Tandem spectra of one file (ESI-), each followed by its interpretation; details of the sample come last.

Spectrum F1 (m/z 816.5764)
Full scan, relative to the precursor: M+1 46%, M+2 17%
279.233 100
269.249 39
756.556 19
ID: Head-group and chain ions give phosphatidylcholine: PC 17:0_18:2, C43H82NO8P, [M+HCOO]-. RT 17.9 min. Energy setting: 30.
Annotated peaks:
269.249 C17H33O2-
279.233 C18H31O2-
756.556 C42H79NO8P- (C2H4O2 lost)

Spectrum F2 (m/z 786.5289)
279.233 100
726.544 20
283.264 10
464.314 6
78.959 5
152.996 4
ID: The ion is C42H77NO10P-. Likely class: Glycerophospholipids. Estimated probability 0.97. RT 17.9 min. Energy setting: 30.
Annotated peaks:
78.959 O3P-
152.996 C3H6O5P-
279.233 C18H31O2-
283.264 C18H35O2-
464.314 C23H47NO6P-

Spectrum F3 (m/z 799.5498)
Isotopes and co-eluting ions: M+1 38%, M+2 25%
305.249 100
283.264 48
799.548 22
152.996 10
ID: PG 18:0_20:3, C44H81O10P, [M-H]-; phosphatidylglycerol (or its isomer BMP) by its class-specific fragments. Double-bond positions are not determined. RT 17.9 min. Energy setting: 30.
Annotated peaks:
152.996 C3H6O5P-
283.264 C18H35O2-
305.249 C20H33O2-
799.548 precursor

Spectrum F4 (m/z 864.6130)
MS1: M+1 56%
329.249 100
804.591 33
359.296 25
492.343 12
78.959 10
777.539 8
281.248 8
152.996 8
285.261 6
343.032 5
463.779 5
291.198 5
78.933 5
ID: Likely formula C48H86NO7P ([M+HCOO]-, ion C49H87NO9P-). Likely class: Glycerophospholipids. Estimated probability 0.92. RT 17.9 min. Energy setting: 30.
Annotated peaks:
78.959 O3P-
152.996 C3H6O5P-
281.248 C18H33O2-
329.249 C22H33O2-
359.296 C24H39O2-
804.591 C47H83NO7P- (C2H4O2 lost)

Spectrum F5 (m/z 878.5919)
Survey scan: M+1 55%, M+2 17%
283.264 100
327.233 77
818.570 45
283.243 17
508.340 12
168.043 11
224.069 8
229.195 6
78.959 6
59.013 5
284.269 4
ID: Fragments are those of a phosphatidylcholine. Mass fits PC 18:0_22:6, C48H84NO8P, as [M+HCOO]-. Chain lengths come from the fragments; sn-positions and double-bond positions are open. RT 17.9 min. Energy setting: 30.
Annotated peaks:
59.013 C2H3O2-
78.959 O3P-
168.043 C4H11NO4P-
224.069 C7H15NO5P-
283.243 C21H31-
283.264 C18H35O2-
327.233 C22H31O2-
508.340 C25H51NO7P-
818.570 C47H81NO8P- (C2H4O2 lost)

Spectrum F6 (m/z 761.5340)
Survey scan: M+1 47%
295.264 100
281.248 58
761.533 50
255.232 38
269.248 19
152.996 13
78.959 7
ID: Level 3: PG 35:1 | C41H79O10P | [M-H]-. RT 17.9 min. Energy setting: 30.
Annotated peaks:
78.959 O3P-
152.996 C3H6O5P-
255.232 C16H31O2-
269.248 C17H33O2-
281.248 C18H33O2-
295.264 C19H35O2-
761.533 precursor

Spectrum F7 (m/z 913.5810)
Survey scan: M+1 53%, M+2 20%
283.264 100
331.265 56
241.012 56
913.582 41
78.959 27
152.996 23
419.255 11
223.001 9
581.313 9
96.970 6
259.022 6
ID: Lipid: PI 18:0_22:4 (C49H87O13P, [M-H]-). Chain lengths come from the fragments; sn-positions and double-bond positions are open. RT 18.0 min. Energy setting: 30.
Annotated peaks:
78.959 O3P-
96.970 H2O4P-
152.996 C3H6O5P-
223.001 C6H8O7P-
241.012 C6H10O8P-
259.022 C6H12O9P-
283.264 C18H35O2-
331.265 C22H35O2-
913.582 precursor

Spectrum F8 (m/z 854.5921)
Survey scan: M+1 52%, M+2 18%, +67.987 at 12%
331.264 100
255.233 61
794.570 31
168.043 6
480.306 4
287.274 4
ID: [M+HCOO]- of PC 16:0_22:4, C46H84NO8P (rule-based lipid annotation). RT 18.0 min. Energy setting: 30.
Annotated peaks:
168.043 C4H11NO4P-
255.233 C16H31O2-
287.274 C21H35-
331.264 C22H35O2-
794.570 C45H81NO8P- (C2H4O2 lost)

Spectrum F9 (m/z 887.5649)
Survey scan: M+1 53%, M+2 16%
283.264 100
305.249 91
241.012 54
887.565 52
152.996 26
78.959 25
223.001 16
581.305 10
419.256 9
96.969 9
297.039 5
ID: Lipid: PI 18:0_20:3 (C47H85O13P, [M-H]-). Chain lengths come from the fragments; sn-positions and double-bond positions are open. RT 18.0 min. Energy setting: 30.
Annotated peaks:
78.959 O3P-
96.969 H2O4P-
152.996 C3H6O5P-
223.001 C6H8O7P-
241.012 C6H10O8P-
283.264 C18H35O2-
297.039 C9H14O9P-
305.249 C20H33O2-
419.256 C21H40O6P-
887.565 precursor

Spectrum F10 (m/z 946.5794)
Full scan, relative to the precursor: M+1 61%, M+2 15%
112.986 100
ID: The ion is C50H86NNaO12P-. This ion alone may not settle the call. Estimated probability 0.97. RT 18.0 min. Energy setting: 30.
Annotated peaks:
112.986 C2H2NaO4-

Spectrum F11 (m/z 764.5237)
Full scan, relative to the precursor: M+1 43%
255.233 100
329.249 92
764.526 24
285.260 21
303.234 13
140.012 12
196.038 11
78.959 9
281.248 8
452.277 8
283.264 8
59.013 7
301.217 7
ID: Level 3: PE 16:0_22:5 | C43H76NO8P | [M-H]-. RT 18.1 min. Energy setting: 30.
Annotated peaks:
59.013 C2H3O2-
78.959 O3P-
140.012 C2H7NO4P-
196.038 C5H11NO5P-
255.233 C16H31O2-
281.248 C18H33O2-
283.264 C18H35O2-
285.260 C21H33-
301.217 C20H29O2-
303.234 C20H31O2-
329.249 C22H33O2-
452.277 C21H43NO7P-
764.526 precursor

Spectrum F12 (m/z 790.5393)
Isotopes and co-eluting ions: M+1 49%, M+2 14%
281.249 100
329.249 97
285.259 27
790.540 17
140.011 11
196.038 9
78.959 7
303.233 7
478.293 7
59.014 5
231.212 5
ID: Fragments are those of a phosphatidylethanolamine. Mass fits PE 18:1_22:5, C45H78NO8P, as [M-H]-. RT 18.1 min. Energy setting: 30.
Annotated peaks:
59.014 C2H3O2-
78.959 O3P-
140.011 C2H7NO4P-
196.038 C5H11NO5P-
231.212 C17H27-
281.249 C18H33O2-
285.259 C21H33-
303.233 C20H31O2-
329.249 C22H33O2-
478.293 C23H45NO7P-
790.540 precursor

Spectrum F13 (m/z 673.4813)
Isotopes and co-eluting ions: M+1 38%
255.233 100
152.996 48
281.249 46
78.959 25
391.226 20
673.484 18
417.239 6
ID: Fragments are those of a phosphatidic acid. Mass fits PA 16:0_18:1, C37H71O8P, as [M-H]-. RT 18.1 min. Energy setting: 30.
Annotated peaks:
78.959 O3P-
152.996 C3H6O5P-
255.233 C16H31O2-
281.249 C18H33O2-
391.226 C19H36O6P-
673.484 precursor

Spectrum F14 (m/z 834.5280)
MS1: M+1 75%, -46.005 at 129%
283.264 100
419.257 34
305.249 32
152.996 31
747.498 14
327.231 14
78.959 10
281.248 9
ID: Fragments are those of a phosphatidylserine. Mass fits PS 40:6, C46H78NO10P, as [M-H]-. RT 18.1 min. Energy setting: 30.
Annotated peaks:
78.959 O3P-
152.996 C3H6O5P-
281.248 C18H33O2-
283.264 C18H35O2-
305.249 C20H33O2-
327.231 C15H36O5P-
419.257 C21H40O6P-
747.498 C43H72O8P- (C3H5NO2 lost)

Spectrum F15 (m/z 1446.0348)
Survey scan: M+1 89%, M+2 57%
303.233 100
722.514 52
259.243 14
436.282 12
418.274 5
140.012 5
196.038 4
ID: The ion is C82H147N2O14P2-. Likely class: Glycerophospholipids. This ion alone may not settle the call. Estimated probability 0.98. RT 18.1 min. Energy setting: 30.
Annotated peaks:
140.012 C2H7NO4P-
196.038 C5H11NO5P-
259.243 C19H31-
303.233 C20H31O2-
436.282 C25H40O6-•

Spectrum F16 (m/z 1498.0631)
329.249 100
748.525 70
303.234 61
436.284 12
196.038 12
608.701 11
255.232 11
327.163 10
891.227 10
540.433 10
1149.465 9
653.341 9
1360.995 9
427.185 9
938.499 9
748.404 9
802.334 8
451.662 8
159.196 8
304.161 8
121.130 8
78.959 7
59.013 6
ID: [2M-H]- of PE O-38:6, C43H76NO7P. This ion alone may not settle the call. Estimated probability 0.91. RT 18.2 min. Energy setting: 30.
Annotated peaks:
59.013 C2H3O2-
78.959 O3P-
196.038 C5H11NO5P-
255.232 C16H31O2-
427.185 C16H32N2O9P-
436.284 C21H43NO6P-
1360.995 C82H140NO10P2-

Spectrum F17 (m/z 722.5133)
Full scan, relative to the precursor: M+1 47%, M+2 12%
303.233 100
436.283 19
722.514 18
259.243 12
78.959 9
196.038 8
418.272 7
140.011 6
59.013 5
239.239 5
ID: The ion is C41H73NO7P-. Likely class: Glycerophospholipids. Estimated probability 1.00. RT 18.2 min. Energy setting: 30.
Annotated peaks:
59.013 C2H3O2-
78.959 O3P-
140.011 C2H7NO4P-
196.038 C5H11NO5P-
239.239 C16H31O-
259.243 C19H31-
303.233 C20H31O2-
418.272 C21H41NO5P-
436.283 C21H43NO6P-
722.514 precursor

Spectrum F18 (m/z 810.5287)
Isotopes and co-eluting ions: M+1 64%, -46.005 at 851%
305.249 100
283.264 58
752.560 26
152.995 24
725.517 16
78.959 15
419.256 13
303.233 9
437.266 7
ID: The ion is C44H77NO10P-. Likely class: Glycerophospholipids. Estimated probability 1.00. RT 18.2 min. Energy setting: 30.
Annotated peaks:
78.959 O3P-
152.995 C3H6O5P-
283.264 C18H35O2-
303.233 C20H31O2-
305.249 C20H33O2-
419.256 C21H40O6P-
437.266 C21H42O7P-

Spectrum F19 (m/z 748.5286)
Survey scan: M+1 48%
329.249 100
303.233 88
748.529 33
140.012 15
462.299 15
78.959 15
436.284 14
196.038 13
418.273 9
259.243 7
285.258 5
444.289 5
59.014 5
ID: The ion is C43H75NO7P-. Likely class: Glycerophospholipids. Estimated probability 1.00. RT 18.3 min. Energy setting: 30.
Annotated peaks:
59.014 C2H3O2-
78.959 O3P-
140.012 C2H7NO4P-
196.038 C5H11NO5P-
259.243 C19H31-
285.258 C21H33-
303.233 C20H31O2-
329.249 C22H33O2-
418.273 C21H41NO5P-
436.284 C21H43NO6P-
444.289 C23H43NO5P-
462.299 C23H45NO6P-
748.529 precursor

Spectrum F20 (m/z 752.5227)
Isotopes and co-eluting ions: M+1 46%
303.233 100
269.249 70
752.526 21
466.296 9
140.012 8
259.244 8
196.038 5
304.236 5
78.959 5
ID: Head-group and chain ions give phosphatidylethanolamine: PE 17:0_20:4, C42H76NO8P, [M-H]-. RT 18.3 min. Energy setting: 30.
Annotated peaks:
78.959 O3P-
140.012 C2H7NO4P-
196.038 C5H11NO5P-
259.244 C19H31-
269.249 C17H33O2-
303.233 C20H31O2-
752.526 precursor

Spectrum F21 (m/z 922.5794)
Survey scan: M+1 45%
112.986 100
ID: The ion is C48H86NNaO12P-. This ion alone may not settle the call. Estimated probability 0.97. RT 18.3 min. Energy setting: 30.
Annotated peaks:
112.986 C2H2NaO4-

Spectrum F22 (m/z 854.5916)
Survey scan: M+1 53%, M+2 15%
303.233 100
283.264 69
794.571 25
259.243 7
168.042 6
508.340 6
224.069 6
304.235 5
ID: PC 18:0_20:4, C46H84NO8P, [M+HCOO]-; phosphatidylcholine by its class-specific fragments. Double-bond positions are not determined. RT 18.3 min. Energy setting: 30.
Annotated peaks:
168.042 C4H11NO4P-
224.069 C7H15NO5P-
259.243 C19H31-
283.264 C18H35O2-
303.233 C20H31O2-
508.340 C25H51NO7P-
794.571 C45H81NO8P- (C2H4O2 lost)

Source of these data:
MS platform: Thermo Q Exactive Orbitrap
Preparation in this study: Heart tissue (15 mg) extracted with 90% isopropanol, dried, reconstituted in acetonitrile/isopropanol/water with Splash Lipidomix standards. C18 reversed-phase UHPLC, Q Exactive Orbitrap, data-dependent MS/MS, positive and negative mode in separate runs.
Study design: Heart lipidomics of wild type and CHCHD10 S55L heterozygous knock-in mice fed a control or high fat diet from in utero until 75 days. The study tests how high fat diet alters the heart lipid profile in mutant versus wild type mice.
Method: negative mode
Run type: pooled QC
Run details: treatment: High Fat Diet; material: Heart
Dataset: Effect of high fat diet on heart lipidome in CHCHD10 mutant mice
